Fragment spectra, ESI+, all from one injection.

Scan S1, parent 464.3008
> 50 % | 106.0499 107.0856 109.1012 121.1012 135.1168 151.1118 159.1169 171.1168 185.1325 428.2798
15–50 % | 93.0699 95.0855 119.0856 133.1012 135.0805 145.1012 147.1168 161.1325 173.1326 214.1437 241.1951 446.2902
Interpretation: The ion is C26H42NO6+. Confidence 1.00. RT = 9.2 min.
Annotated peaks: 446.2902 = C26H40NO5+ | 428.2798 = C26H38NO4+ | 241.1951 = C18H25+ | 214.1437 = C11H20NO3+ | 185.1325 = C14H17+ | 173.1326 = C13H17+ | 171.1168 = C13H15+ | 161.1325 = C12H17+ | 159.1169 = C12H15+ | 151.1118 = C10H15O+ | 147.1168 = C11H15+ | 145.1012 = C11H13+ | 135.1168 = C10H15+ | 135.0805 = C9H11O+ | 121.1012 = C9H13+ | 119.0856 = C9H11+ | 109.1012 = C8H13+ | 107.0856 = C8H11+ | 106.0499 = C3H8NO3+ | 95.0855 = C7H11+ | 93.0699 = C7H9+

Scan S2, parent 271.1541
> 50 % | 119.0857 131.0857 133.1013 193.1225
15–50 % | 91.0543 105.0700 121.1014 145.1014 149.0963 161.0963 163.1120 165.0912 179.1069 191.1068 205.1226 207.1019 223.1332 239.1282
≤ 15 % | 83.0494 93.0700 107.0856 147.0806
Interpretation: The ion is C14H23O5+. Confidence 1.00. RT = 9.3 min.
Annotated peaks: 239.1282 = C13H19O4+ | 223.1332 = C13H19O3+ | 207.1019 = C12H15O3+ | 205.1226 = C13H17O2+ | 193.1225 = C12H17O2+ | 191.1068 = C12H15O2+ | 179.1069 = C11H15O2+ | 165.0912 = C10H13O2+ | 163.1120 = C11H15O+ | 161.0963 = C11H13O+ | 149.0963 = C10H13O+ | 147.0806 = C10H11O+ | 145.1014 = C11H13+ | 131.0857 = C10H11+ | 121.1014 = C9H13+ | 119.0857 = C9H11+ | 107.0856 = C8H11+ | 105.0700 = C8H9+ | 93.0700 = C7H9+ | 91.0543 = C7H7+ | 83.0494 = C5H7O+

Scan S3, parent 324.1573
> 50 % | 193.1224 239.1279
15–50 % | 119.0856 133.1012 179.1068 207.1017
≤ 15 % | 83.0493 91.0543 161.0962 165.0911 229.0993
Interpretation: The ion is C14H27ClNO5+. Confidence 0.91. RT = 9.3 min.
Annotated peaks: 229.0993 = C12H18ClO2+ | 193.1224 = C12H17O2+ | 179.1068 = C11H15O2+ | 165.0911 = C10H13O2+ | 161.0962 = C11H13O+ | 119.0856 = C9H11+ | 91.0543 = C7H7+ | 83.0493 = C5H7O+

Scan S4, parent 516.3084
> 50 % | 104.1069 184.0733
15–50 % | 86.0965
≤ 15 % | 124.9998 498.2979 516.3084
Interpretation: LPC 18:4, C26H46NO7P, [M+H]+; lysophosphatidylcholine by its class-specific fragments. RT = 9.3 min.
Annotated peaks: 516.3084 = C26H47NO7P+ precursor | 498.2979 = C26H45NO6P+ | 184.0733 = C5H15NO4P+ | 124.9998 = C2H6O4P+ | 104.1069 = C5H14NO+ | 86.0965 = C5H12N+

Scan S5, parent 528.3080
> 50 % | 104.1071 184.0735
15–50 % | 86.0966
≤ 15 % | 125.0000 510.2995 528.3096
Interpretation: LPC 19:5, C27H46NO7P, [M+H]+; lysophosphatidylcholine by its class-specific fragments. RT = 9.3 min.
Annotated peaks: 528.3096 = C27H47NO7P+ precursor | 510.2995 = C27H45NO6P+ | 184.0735 = C5H15NO4P+ | 125.0000 = C2H6O4P+ | 104.1071 = C5H14NO+ | 86.0966 = C5H12N+

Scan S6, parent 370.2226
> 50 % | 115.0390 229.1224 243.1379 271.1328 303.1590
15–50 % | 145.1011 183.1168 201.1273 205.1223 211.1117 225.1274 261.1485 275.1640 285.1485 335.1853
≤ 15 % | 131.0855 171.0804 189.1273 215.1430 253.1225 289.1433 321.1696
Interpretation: Ion C19H32NO6+, likely [M+NH4]+ of C19H28O6; structure open. Confidence 0.99. RT = 9.4 min.
Annotated peaks: 335.1853 = C19H27O5+ | 321.1696 = C18H25O5+ | 303.1590 = C18H23O4+ | 289.1433 = C17H21O4+ | 285.1485 = C18H21O3+ | 275.1640 = C17H23O3+ | 271.1328 = C17H19O3+ | 261.1485 = C16H21O3+ | 253.1225 = C17H17O2+ | 243.1379 = C16H19O2+ | 225.1274 = C16H17O+ | 205.1223 = C13H17O2+ | 201.1273 = C14H17O+ | 189.1273 = C13H17O+ | 183.1168 = C14H15+ | 171.0804 = C12H11O+ | 145.1011 = C11H13+ | 131.0855 = C10H11+ | 115.0390 = C5H7O3+

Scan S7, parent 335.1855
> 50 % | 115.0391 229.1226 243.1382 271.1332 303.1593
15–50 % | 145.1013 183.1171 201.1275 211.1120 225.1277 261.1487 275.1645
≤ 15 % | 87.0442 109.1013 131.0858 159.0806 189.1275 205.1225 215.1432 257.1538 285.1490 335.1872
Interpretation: The ion is C19H27O5+. Confidence 1.00. Possibly an in-source product of S6. RT = 9.4 min.
Annotated peaks: 335.1872 = C19H27O5+ precursor | 303.1593 = C18H23O4+ | 285.1490 = C18H21O3+ | 275.1645 = C17H23O3+ | 271.1332 = C17H19O3+ | 261.1487 = C16H21O3+ | 257.1538 = C17H21O2+ | 243.1382 = C16H19O2+ | 229.1226 = C15H17O2+ | 225.1277 = C16H17O+ | 215.1432 = C15H19O+ | 205.1225 = C13H17O2+ | 201.1275 = C14H17O+ | 189.1275 = C13H17O+ | 183.1171 = C14H15+ | 159.0806 = C11H11O+ | 145.1013 = C11H13+ | 131.0858 = C10H11+ | 115.0391 = C5H7O3+ | 109.1013 = C8H13+ | 87.0442 = C4H7O2+

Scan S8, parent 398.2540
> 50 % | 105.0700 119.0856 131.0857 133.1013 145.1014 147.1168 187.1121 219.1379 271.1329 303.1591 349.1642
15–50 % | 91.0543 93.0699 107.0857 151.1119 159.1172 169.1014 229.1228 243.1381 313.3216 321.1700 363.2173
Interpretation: Ion C21H36NO6+, likely [M+NH4]+ of C21H32O6; structure open. Confidence 0.94. RT = 9.4 min.
Annotated peaks: 363.2173 = C21H31O5+ | 321.1700 = C18H25O5+ | 303.1591 = C18H23O4+ | 219.1379 = C14H19O2+ | 187.1121 = C13H15O+ | 169.1014 = C13H13+ | 159.1172 = C12H15+ | 151.1119 = C10H15O+ | 147.1168 = C11H15+ | 145.1014 = C11H13+ | 131.0857 = C10H11+ | 119.0856 = C9H11+ | 107.0857 = C8H11+ | 105.0700 = C8H9+ | 93.0699 = C7H9+ | 91.0543 = C7H7+

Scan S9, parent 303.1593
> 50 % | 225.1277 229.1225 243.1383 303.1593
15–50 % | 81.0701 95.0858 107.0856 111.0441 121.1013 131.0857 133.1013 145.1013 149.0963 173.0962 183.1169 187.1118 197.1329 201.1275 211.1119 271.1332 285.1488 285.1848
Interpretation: The ion is C18H23O4+. Confidence 1.00. Possibly an in-source product of S6. RT = 9.4 min.
Annotated peaks: 303.1593 = C18H23O4+ precursor | 285.1488 = C18H21O3+ | 271.1332 = C17H19O3+ | 243.1383 = C16H19O2+ | 229.1225 = C15H17O2+ | 225.1277 = C16H17O+ | 211.1119 = C15H15O+ | 201.1275 = C14H17O+ | 197.1329 = C15H17+ | 187.1118 = C13H15O+ | 183.1169 = C14H15+ | 173.0962 = C12H13O+ | 149.0963 = C10H13O+ | 145.1013 = C11H13+ | 131.0857 = C10H11+ | 121.1013 = C9H13+ | 111.0441 = C6H7O2+ | 107.0856 = C8H11+ | 95.0858 = C7H11+ | 81.0701 = C6H9+

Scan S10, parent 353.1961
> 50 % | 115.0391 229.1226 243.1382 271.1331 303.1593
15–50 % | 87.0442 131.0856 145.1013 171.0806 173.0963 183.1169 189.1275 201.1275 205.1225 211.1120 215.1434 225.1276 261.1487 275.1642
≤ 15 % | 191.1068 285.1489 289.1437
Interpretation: Ion C19H29O6+, likely [M+H]+ of C19H28O6; structure open. Confidence 0.88. RT = 9.4 min.
Annotated peaks: 303.1593 = C18H23O4+ | 289.1437 = C17H21O4+ | 285.1489 = C18H21O3+ | 275.1642 = C17H23O3+ | 271.1331 = C17H19O3+ | 261.1487 = C16H21O3+ | 243.1382 = C16H19O2+ | 225.1276 = C16H17O+ | 215.1434 = C15H19O+ | 205.1225 = C13H17O2+ | 201.1275 = C14H17O+ | 191.1068 = C12H15O2+ | 189.1275 = C13H17O+ | 183.1169 = C14H15+ | 173.0963 = C12H13O+ | 171.0806 = C12H11O+ | 145.1013 = C11H13+ | 131.0856 = C10H11+ | 115.0391 = C5H7O3+ | 87.0442 = C4H7O2+

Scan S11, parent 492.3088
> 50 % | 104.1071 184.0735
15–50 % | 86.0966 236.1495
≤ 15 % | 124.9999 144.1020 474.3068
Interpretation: [M+H]+ of LPC 16:2, C24H46NO7P (rule-based lipid annotation). RT = 9.4 min.
Annotated peaks: 184.0735 = C5H15NO4P+ | 144.1020 = C7H14NO2+ | 124.9999 = C2H6O4P+ | 104.1071 = C5H14NO+ | 86.0966 = C5H12N+

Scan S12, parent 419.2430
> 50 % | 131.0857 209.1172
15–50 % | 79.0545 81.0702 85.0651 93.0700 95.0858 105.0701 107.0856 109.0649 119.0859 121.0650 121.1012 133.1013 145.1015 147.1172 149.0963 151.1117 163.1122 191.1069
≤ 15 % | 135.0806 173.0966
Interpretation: The ion is C24H35O6+. Confidence 0.99. RT = 9.5 min.
Annotated peaks: 209.1172 = C12H17O3+ | 191.1069 = C12H15O2+ | 173.0966 = C12H13O+ | 163.1122 = C11H15O+ | 151.1117 = C10H15O+ | 149.0963 = C10H13O+ | 147.1172 = C11H15+ | 145.1015 = C11H13+ | 135.0806 = C9H11O+ | 131.0857 = C10H11+ | 121.1012 = C9H13+ | 121.0650 = C8H9O+ | 119.0859 = C9H11+ | 109.0649 = C7H9O+ | 107.0856 = C8H11+ | 105.0701 = C8H9+ | 95.0858 = C7H11+ | 93.0700 = C7H9+ | 85.0651 = C5H9O+ | 81.0702 = C6H9+ | 79.0545 = C6H7+

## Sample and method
Source given for the study: Ocean Environmental Samples
Instrument: Q Exactive
Study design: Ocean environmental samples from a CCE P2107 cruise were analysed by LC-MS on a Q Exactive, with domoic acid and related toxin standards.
Method: Q Exactive
Setting: ocean, CCE P2107 cruise
Data set: 220420 CCEP2107JA EnvMetabOrbi
Keywords: Ocean
